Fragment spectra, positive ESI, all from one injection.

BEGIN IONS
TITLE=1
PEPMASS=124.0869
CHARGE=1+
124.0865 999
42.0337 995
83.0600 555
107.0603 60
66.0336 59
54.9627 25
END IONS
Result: The ion is C6H10N3+. Elutes at 898 s. Collision energy 35.
Peaks:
  42.0337 = C2H4N+ (loss of C4H6N2)
  66.0336 = C4H4N+ (loss of C2H6N2)
  83.0600 = C4H7N2+ (loss of C2H3N)
  107.0603 = C6H7N2+ (loss of NH3)
  124.0865 = C6H10N3+ precursor

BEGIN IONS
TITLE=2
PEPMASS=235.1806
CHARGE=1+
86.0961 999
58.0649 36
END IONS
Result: C14H23N2O+; most likely C14H22N2O as [M+H]+. No structure assigned. Elutes at 898 s. Collision energy 35.
Peaks:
  86.0961 = C5H12N+

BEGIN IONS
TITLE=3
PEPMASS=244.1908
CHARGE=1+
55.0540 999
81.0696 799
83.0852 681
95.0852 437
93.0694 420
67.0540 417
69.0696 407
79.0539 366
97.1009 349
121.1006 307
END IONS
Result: The ion is C13H26NO3+. Elutes at 898 s. Collision energy 35.
Peaks:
  55.0540 = C4H7+
  67.0540 = C5H7+
  69.0696 = C5H9+
  79.0539 = C6H7+
  81.0696 = C6H9+
  83.0852 = C6H11+
  93.0694 = C7H9+
  95.0852 = C7H11+
  97.1009 = C7H13+
  121.1006 = C9H13+

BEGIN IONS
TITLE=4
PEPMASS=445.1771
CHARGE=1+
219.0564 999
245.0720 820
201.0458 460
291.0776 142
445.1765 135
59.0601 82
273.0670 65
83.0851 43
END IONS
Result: Unknown. Elutes at 898 s. Collision energy 35.

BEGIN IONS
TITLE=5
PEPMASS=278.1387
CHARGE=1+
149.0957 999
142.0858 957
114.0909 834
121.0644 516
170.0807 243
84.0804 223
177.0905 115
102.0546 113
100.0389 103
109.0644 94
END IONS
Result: C15H20NO4+; most likely C15H19NO4 as [M+H]+. No structure assigned. Class: Carboxylic acids and derivatives. Elutes at 898 s. Collision energy 35.
Peaks:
  84.0804 = C5H10N+
  100.0389 = C4H6NO2+
  102.0546 = C4H8NO2+
  109.0644 = C7H9O+
  114.0909 = C6H12NO+
  121.0644 = C8H9O+
  142.0858 = C7H12NO2+
  149.0957 = C10H13O+
  170.0807 = C8H12NO3+
  177.0905 = C11H13O2+

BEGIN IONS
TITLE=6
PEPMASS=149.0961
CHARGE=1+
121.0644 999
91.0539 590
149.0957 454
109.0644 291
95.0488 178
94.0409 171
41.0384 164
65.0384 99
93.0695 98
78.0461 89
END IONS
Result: The ion is C10H13O+. Elutes at 899 s. Collision energy 35.
Peaks:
  41.0384 = C3H5+
  65.0384 = C5H5+ (loss of C5H8O)
  91.0539 = C7H7+ (loss of C3H6O)
  93.0695 = C7H9+ (loss of C3H4O)
  94.0409 = C6H6O+•
  95.0488 = C6H7O+ (loss of C4H6)
  109.0644 = C7H9O+ (loss of C3H4)
  121.0644 = C8H9O+ (loss of C2H4)
  149.0957 = C10H13O+ precursor

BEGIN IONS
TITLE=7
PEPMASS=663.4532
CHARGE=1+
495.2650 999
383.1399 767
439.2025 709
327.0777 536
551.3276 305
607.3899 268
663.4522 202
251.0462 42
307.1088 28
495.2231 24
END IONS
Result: Not annotated. Elutes at 899 s. Collision energy 35.

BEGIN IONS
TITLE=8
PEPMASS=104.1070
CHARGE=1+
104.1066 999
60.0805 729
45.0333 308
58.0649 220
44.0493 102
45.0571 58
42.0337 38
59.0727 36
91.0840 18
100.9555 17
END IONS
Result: C5H14NO, seen as [M]+. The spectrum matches Choline, C[N+](C)(C)CCO (MSI level 2). Class: Organic nitrogen compounds / Organonitrogen compounds. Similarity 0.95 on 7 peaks. Elutes at 899 s. Collision energy 35.
Peaks:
  42.0337 = C2H4N+ (loss of C3H10O)
  44.0493 = C2H6N+ (loss of C3H8O)
  45.0333 = C2H5O+ (loss of C3H9N)
  58.0649 = C3H8N+ dimethyliminium
  60.0805 = C3H10N+ protonated trimethylamine
  104.1066 = C5H14NO+ precursor

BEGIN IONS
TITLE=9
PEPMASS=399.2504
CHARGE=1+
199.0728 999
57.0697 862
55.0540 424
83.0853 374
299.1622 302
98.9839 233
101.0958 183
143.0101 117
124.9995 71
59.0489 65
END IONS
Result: [M+H]+ of C18H39O7P: Tri(butoxyethyl)phosphate, CCCCOCCOP(=O)(OCCOCCCC)OCCOCCCC, or an isomer much like it. Class: Organic phosphoric acids and derivatives. Elutes at 899 s. Collision energy 35.
Peaks:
  55.0540 = C4H7+
  57.0697 = C4H9+
  59.0489 = C3H7O+
  83.0853 = C6H11+
  98.9839 = H4O4P+
  101.0958 = C6H13O+
  124.9995 = C2H6O4P+
  143.0101 = C2H8O5P+
  199.0728 = C6H16O5P+
Possible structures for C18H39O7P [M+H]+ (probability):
  Tri(butoxyethyl)phosphate, CCCCOCCOP(=O)(OCCOCCCC)OCCOCCCC (48%)
  none of these (52%)

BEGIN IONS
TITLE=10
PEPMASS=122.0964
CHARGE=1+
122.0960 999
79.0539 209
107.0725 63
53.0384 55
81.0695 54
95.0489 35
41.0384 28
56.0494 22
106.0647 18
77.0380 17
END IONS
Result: C8H12N+; most likely C8H11N as [M+H]+. No structure assigned. Class: Pyridines and derivatives. Elutes at 900 s. Collision energy 35.
Peaks:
  41.0384 = C3H5+ (loss of C5H7N)
  53.0384 = C4H5+ (loss of C4H7N)
  56.0494 = C3H6N+ (loss of C5H6)
  77.0380 = C6H5+ (loss of C2H7N)
  79.0539 = C6H7+ (loss of C2H5N)
  81.0695 = C6H9+ (loss of C2H3N)
  106.0647 = C7H8N+ (loss of CH4)
  107.0725 = C7H9N+•
  122.0960 = C8H12N+ precursor
Possible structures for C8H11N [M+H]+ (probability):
  2,4,6-Trimethylpyridine, Cc1cc(C)nc(C)c1 (48%)
  2,3,6-trimethylpyridine, Cc1ccc(C)c(C)n1 (6%)
  none of these (46%)

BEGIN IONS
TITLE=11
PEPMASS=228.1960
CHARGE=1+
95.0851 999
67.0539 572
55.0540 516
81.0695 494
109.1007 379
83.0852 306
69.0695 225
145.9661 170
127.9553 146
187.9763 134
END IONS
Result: The ion is C13H26NO2+. Elutes at 900 s. Collision energy 35.
Peaks:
  55.0540 = C4H7+
  67.0539 = C5H7+
  69.0695 = C5H9+
  81.0695 = C6H9+
  83.0852 = C6H11+
  95.0851 = C7H11+
  109.1007 = C8H13+

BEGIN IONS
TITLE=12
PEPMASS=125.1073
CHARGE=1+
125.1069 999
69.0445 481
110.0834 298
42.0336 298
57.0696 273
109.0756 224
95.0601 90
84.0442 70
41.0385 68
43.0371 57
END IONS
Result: The ion is C7H13N2+. Class: Azoles. Elutes at 900 s. Collision energy 35.
Peaks:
  41.0385 = C3H5+ (loss of C4H8N2)
  42.0336 = C2H4N+ (loss of C5H9N)
  57.0696 = C4H9+ (loss of C3H4N2)
  69.0445 = C3H5N2+ (loss of C4H8)
  95.0601 = C5H7N2+ (loss of C2H6)
  109.0756 = C6H9N2+ (loss of CH4)
  125.1069 = C7H13N2+ precursor

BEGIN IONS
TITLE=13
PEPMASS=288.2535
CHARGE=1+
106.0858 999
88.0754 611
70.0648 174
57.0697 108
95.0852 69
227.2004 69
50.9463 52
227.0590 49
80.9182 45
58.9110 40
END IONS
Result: Putatively Lauryl diethanolamide (C16H33NO3, [M+H]+): CCCCCCCCCCCC(=O)N(CCO)CCO Chain, branch and double-bond positions are not determined. Belongs to Lipids and lipid-like molecules > Fatty Acyls. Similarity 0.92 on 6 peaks. Elutes at 900 s. Collision energy 35.
Peaks:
  57.0697 = C4H9+
  70.0648 = C4H8N+
  88.0754 = C4H10NO+
  95.0852 = C7H11+
  106.0858 = C4H12NO2+
  227.2004 = C14H27O2+ (loss of C2H7NO)

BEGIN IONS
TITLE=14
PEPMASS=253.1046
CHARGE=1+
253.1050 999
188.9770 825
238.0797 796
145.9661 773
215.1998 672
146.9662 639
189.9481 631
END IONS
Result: Unknown. Elutes at 900 s. Collision energy 35.

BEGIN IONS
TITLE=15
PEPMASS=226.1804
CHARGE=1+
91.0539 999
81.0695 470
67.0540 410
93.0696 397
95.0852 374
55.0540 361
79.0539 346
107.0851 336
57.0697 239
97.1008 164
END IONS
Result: The ion is C13H24NO2+. Elutes at 900 s. Collision energy 35.
Peaks:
  55.0540 = C4H7+
  57.0697 = C4H9+
  67.0540 = C5H7+
  79.0539 = C6H7+
  81.0695 = C6H9+
  91.0539 = C7H7+
  93.0696 = C7H9+
  95.0852 = C7H11+
  97.1008 = C7H13+
  107.0851 = C8H11+

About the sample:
Sample origin: Homo sapiens
MS platform: Thermo Orbitrap Fusion Lumos Tribrid
Sample metadata: treatment: CD19 CAR T cell therapy; method: HILIC positive; time: day 28 after CAR T infusion; material: bone marrow serum; clinical group: leukemia, long-term responder to CD19 CAR T therapy; outcome: Long-term responders
Study: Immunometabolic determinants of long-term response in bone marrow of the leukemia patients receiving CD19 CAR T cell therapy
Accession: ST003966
